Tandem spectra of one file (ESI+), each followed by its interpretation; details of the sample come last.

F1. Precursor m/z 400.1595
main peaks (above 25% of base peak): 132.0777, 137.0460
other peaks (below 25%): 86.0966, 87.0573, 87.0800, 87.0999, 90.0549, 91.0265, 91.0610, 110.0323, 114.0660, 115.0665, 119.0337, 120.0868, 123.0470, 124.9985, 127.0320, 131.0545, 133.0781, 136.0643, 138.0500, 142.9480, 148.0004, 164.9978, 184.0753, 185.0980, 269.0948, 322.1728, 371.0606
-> No confident match or formula. Retention 42 s.

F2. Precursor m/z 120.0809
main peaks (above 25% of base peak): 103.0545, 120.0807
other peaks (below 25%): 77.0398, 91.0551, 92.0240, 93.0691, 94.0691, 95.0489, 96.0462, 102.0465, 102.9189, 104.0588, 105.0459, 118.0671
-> Ion formula C8H10N+; adduct and structure open. (p = 1.00). Retention 49 s.
Peak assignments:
  m/z 120.0807 C8H10N+ (precursor)
  m/z 103.0545 C8H7+ (NH3 lost)
  m/z 93.0691 C7H9+ (HCN lost)
  m/z 91.0551 C7H7+ (CH3N lost)
  m/z 77.0398 C6H5+ (C2H5N lost)

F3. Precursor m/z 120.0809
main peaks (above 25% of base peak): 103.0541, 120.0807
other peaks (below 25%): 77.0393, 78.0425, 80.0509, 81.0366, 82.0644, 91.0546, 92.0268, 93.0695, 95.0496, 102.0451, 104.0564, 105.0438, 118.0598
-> Ion formula C8H10N+; adduct and structure open. (p = 1.00). Retention 50 s.
Peak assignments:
  m/z 120.0807 C8H10N+ (precursor)
  m/z 103.0541 C8H7+ (NH3 lost)
  m/z 93.0695 C7H9+ (HCN lost)
  m/z 91.0546 C7H7+ (CH3N lost)
  m/z 77.0393 C6H5+ (C2H5N lost)

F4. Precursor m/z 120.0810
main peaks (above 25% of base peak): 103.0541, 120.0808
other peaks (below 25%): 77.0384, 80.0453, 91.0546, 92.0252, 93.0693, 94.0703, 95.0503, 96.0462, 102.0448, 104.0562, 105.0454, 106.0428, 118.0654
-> Ion formula C8H10N+; adduct and structure open. (p = 1.00). Retention 51 s.
Peak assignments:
  m/z 120.0808 C8H10N+ (precursor)
  m/z 103.0541 C8H7+ (NH3 lost)
  m/z 93.0693 C7H9+ (HCN lost)
  m/z 91.0546 C7H7+ (CH3N lost)

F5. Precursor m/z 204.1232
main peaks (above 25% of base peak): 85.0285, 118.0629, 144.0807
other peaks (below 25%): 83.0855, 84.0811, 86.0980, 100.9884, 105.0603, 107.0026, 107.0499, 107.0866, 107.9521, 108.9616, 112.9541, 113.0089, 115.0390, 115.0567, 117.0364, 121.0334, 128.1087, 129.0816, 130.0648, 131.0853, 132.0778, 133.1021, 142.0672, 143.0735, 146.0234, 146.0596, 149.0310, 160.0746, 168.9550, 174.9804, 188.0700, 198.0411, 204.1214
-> Ion formula C9H18NO4+; adduct and structure open. (p = 1.00). Retention 51 s.
Peak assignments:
  m/z 204.1214 C9H18NO4+ (precursor)
  m/z 128.1087 C7H14NO+ (C2H4O3 lost)
  m/z 115.0390 C5H7O3+ (C4H11NO lost)
  m/z 107.0866 C8H11+ (CH7NO4 lost)
  m/z 107.0499 C7H7O+ (C2H11NO3 lost)
  m/z 86.0980 C5H12N+ (C4H6O4 lost)
  m/z 85.0285 C4H5O2+ (C5H13NO2 lost)
  m/z 84.0811 C5H10N+ (C4H8O4 lost)
  m/z 83.0855 C6H11+ (C3H7NO4 lost)

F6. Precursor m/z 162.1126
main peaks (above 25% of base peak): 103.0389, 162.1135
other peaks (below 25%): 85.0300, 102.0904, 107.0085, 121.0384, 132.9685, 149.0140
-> Ion formula C7H16NO3+; adduct and structure open. (p = 1.00). Retention 52 s.
Peak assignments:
  m/z 162.1135 C7H16NO3+ (precursor)
  m/z 103.0389 C4H7O3+ (C3H9N lost)
  m/z 102.0904 C5H12NO+ (C2H4O2 lost)
  m/z 85.0300 C4H5O2+ (C3H11NO lost)

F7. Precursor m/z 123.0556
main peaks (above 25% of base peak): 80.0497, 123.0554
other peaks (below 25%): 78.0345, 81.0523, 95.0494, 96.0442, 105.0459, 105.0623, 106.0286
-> [M+H]+ of C6H6N2O: Nicotinamide, NC(=O)c1cccnc1. Class: Pyridines and derivatives. (p = 0.91). Retention 56 s.
Possible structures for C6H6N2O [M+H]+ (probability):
  Nicotinamide, NC(=O)c1cccnc1 (0.91)
  not listed (0.09)
Peak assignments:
  m/z 123.0554 C6H7N2O+ (precursor)
  m/z 106.0286 C6H4NO+ (NH3 lost)
  m/z 96.0442 C5H6NO+ (HCN lost)
  m/z 80.0497 C5H6N+ (HNCO lost)
  m/z 78.0345 C5H4N+ (CH3NO lost)

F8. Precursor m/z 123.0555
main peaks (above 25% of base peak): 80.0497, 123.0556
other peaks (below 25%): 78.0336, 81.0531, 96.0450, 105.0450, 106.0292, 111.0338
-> [M+H]+ of C6H6N2O: Nicotinamide, NC(=O)c1cccnc1. Class: Pyridines and derivatives. (p = 0.91). Retention 57 s.
Possible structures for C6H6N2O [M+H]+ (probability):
  Nicotinamide, NC(=O)c1cccnc1 (0.91)
  not listed (0.09)
Peak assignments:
  m/z 123.0556 C6H7N2O+ (precursor)
  m/z 106.0292 C6H4NO+ (NH3 lost)
  m/z 96.0450 C5H6NO+ (HCN lost)
  m/z 80.0497 C5H6N+ (HNCO lost)
  m/z 78.0336 C5H4N+ (CH3NO lost)

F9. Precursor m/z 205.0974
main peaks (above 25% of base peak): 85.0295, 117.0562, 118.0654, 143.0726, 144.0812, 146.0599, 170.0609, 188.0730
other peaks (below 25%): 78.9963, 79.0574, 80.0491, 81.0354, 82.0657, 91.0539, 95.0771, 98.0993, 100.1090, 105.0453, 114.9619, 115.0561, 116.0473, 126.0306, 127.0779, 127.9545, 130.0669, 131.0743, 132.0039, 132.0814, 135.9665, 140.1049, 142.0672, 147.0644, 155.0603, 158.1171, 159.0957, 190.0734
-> Ion formula C11H13N2O2+; adduct and structure open. (p = 1.00). Retention 57 s.
Possible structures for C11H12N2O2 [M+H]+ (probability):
  Tryptophan, NC(Cc1c[nH]c2ccccc12)C(=O)O (0.35)
  not listed (0.65)
Peak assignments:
  m/z 170.0609 C11H8NO+ (H2O + NH3 lost)
  m/z 155.0603 C10H7N2+ (CH6O2 lost)
  m/z 146.0599 C9H8NO+ (C2H5NO lost)
  m/z 144.0812 C10H10N+ (CH3NO2 lost)
  m/z 132.0814 C9H10N+ (C2H3NO2 lost)
  m/z 130.0669 C9H8N+ (C2H5NO2 lost)
  m/z 118.0654 C8H8N+ (C3H5NO2 lost)
  m/z 105.0453 C6H5N2+ (C5H8O2 lost)
  m/z 91.0539 C7H7+ (C4H6N2O2 lost)
  m/z 85.0295 C4H5O2+ (C7H8N2 lost)
  m/z 82.0657 C5H8N+ (C6H5NO2 lost)
  m/z 80.0491 C5H6N+ (C6H7NO2 lost)

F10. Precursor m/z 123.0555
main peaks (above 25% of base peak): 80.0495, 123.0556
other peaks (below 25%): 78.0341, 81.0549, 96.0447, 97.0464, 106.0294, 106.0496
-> [M+H]+ of C6H6N2O: Nicotinamide, NC(=O)c1cccnc1. Class: Pyridines and derivatives. (p = 0.91). Retention 58 s.
Possible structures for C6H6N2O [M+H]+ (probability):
  Nicotinamide, NC(=O)c1cccnc1 (0.91)
  not listed (0.09)
Peak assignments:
  m/z 123.0556 C6H7N2O+ (precursor)
  m/z 106.0294 C6H4NO+ (NH3 lost)
  m/z 96.0447 C5H6NO+ (HCN lost)
  m/z 80.0495 C5H6N+ (HNCO lost)
  m/z 78.0341 C5H4N+ (CH3NO lost)

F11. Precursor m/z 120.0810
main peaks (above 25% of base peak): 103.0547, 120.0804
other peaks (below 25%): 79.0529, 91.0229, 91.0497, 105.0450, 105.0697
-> Ion formula C8H10N+; adduct and structure open. (p = 1.00). Retention 71 s.
Peak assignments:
  m/z 120.0804 C8H10N+ (precursor)
  m/z 103.0547 C8H7+ (NH3 lost)
  m/z 79.0529 C6H7+ (C2H3N lost)

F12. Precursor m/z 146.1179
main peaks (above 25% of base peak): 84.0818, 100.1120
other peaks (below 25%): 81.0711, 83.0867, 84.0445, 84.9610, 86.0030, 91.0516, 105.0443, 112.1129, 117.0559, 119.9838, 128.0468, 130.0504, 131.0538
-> Ion formula C7H16NO2+; adduct and structure open. Class: Carboxylic acids and derivatives. (p = 1.00). Retention 74 s.
Peak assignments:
  m/z 100.1120 C6H14N+ (CH2O2 lost)
  m/z 84.0818 C5H10N+ (C2H6O2 lost)
  m/z 84.0445 C4H6NO+ (C3H10O lost)
  m/z 83.0867 C6H11+ (CH5NO2 lost)

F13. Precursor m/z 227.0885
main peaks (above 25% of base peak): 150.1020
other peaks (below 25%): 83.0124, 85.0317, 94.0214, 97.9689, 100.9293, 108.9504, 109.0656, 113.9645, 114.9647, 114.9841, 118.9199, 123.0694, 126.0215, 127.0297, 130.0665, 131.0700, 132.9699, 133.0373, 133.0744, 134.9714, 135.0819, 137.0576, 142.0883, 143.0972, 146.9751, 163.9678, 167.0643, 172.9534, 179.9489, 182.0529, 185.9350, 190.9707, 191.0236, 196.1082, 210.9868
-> Unknown. Retention 78 s.

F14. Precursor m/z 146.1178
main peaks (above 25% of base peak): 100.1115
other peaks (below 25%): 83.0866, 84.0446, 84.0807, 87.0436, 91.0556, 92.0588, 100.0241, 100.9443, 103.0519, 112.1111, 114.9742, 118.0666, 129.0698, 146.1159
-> Ion formula C7H16NO2+; adduct and structure open. Class: Carboxylic acids and derivatives. (p = 1.00). Retention 82 s.
Peak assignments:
  m/z 100.1115 C6H14N+ (CH2O2 lost)
  m/z 87.0436 C4H7O2+ (C3H9N lost)
  m/z 84.0807 C5H10N+ (C2H6O2 lost)
  m/z 84.0446 C4H6NO+ (C3H10O lost)
  m/z 83.0866 C6H11+ (CH5NO2 lost)

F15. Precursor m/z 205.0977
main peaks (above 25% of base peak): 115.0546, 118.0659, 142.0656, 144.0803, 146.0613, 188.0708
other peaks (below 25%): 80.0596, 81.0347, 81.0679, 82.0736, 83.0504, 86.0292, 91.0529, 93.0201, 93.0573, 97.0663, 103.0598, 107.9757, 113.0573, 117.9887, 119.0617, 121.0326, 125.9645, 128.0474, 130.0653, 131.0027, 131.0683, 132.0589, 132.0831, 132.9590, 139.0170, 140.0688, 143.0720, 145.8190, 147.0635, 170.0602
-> C11H12N2O2, [M+H]+: Tryptophan or an isomer (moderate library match). NC(Cc1c[nH]c2ccccc12)C(=O)O. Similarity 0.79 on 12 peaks. Retention 88 s.
Peak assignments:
  m/z 188.0708 C11H10NO2+ (NH3 lost)
  m/z 170.0602 C11H8NO+ (H2O + NH3 lost)
  m/z 146.0613 C9H8NO+ (C2H5NO lost)
  m/z 144.0803 C10H10N+ (CH3NO2 lost)
  m/z 142.0656 C10H8N+ (CH5NO2 lost)
  m/z 130.0653 C9H8N+ (C2H5NO2 lost)
  m/z 118.0659 C8H8N+ (C3H5NO2 lost)
  m/z 115.0546 C9H7+ (C2H6N2O2 lost)
  m/z 91.0529 C7H7+ (C4H6N2O2 lost)

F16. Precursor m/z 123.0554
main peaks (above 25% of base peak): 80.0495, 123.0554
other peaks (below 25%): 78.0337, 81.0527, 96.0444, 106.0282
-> [M+H]+ of C6H6N2O: Nicotinamide, NC(=O)c1cccnc1. Class: Pyridines and derivatives. (p = 0.91). Retention 89 s.
Possible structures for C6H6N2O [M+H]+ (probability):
  Nicotinamide, NC(=O)c1cccnc1 (0.91)
  not listed (0.09)
Peak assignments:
  m/z 123.0554 C6H7N2O+ (precursor)
  m/z 96.0444 C5H6NO+ (HCN lost)
  m/z 80.0495 C5H6N+ (HNCO lost)
  m/z 78.0337 C5H4N+ (CH3NO lost)

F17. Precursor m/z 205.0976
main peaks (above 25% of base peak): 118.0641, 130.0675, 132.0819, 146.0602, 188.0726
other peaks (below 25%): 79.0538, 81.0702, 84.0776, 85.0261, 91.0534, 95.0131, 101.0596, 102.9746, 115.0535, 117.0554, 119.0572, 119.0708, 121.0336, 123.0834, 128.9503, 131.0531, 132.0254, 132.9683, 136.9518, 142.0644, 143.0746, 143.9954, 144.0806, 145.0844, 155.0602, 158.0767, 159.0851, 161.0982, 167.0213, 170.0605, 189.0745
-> [M+H]+ of C11H12N2O2. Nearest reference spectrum Tryptophan, NC(Cc1c[nH]c2ccccc12)C(=O)O; the fit is partial, so an isomer is as likely. Class: Organoheterocyclic compounds / Indoles and derivatives. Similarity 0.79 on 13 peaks. Retention 89 s.
Peak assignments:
  m/z 188.0726 C11H10NO2+ (NH3 lost)
  m/z 170.0605 C11H8NO+ (H2O + NH3 lost)
  m/z 146.0602 C9H8NO+ (C2H5NO lost)
  m/z 144.0806 C10H10N+ (CH3NO2 lost)
  m/z 142.0644 C10H8N+ (CH5NO2 lost)
  m/z 132.0819 C9H10N+ (C2H3NO2 lost)
  m/z 118.0641 C8H8N+ (C3H5NO2 lost)
  m/z 115.0535 C9H7+ (C2H6N2O2 lost)
  m/z 91.0534 C7H7+ (C4H6N2O2 lost)

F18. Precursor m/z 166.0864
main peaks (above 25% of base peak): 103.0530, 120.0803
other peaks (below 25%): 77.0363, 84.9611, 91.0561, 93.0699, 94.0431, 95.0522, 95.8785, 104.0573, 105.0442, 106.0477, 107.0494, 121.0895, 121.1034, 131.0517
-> [M+H]+ of C9H11NO2: Phenylalanine, NC(Cc1ccccc1)C(=O)O. Class: Carboxylic acids and derivatives. (p = 0.93). Retention 89 s.
Possible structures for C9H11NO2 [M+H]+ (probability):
  Phenylalanine, NC(Cc1ccccc1)C(=O)O (0.93)
  not listed (0.07)
Peak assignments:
  m/z 120.0803 C8H10N+ phenylalanine immonium
  m/z 107.0494 C7H7O+ (C2H5NO lost)
  m/z 103.0530 C8H7+ (CH5NO2 lost)
  m/z 93.0699 C7H9+ (piece *Cc1ccccc1)

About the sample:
Organism or sample type: Mus musculus
Mass spectrometer: maXis
Health: uninfected control
Material: heart tissue
Dataset: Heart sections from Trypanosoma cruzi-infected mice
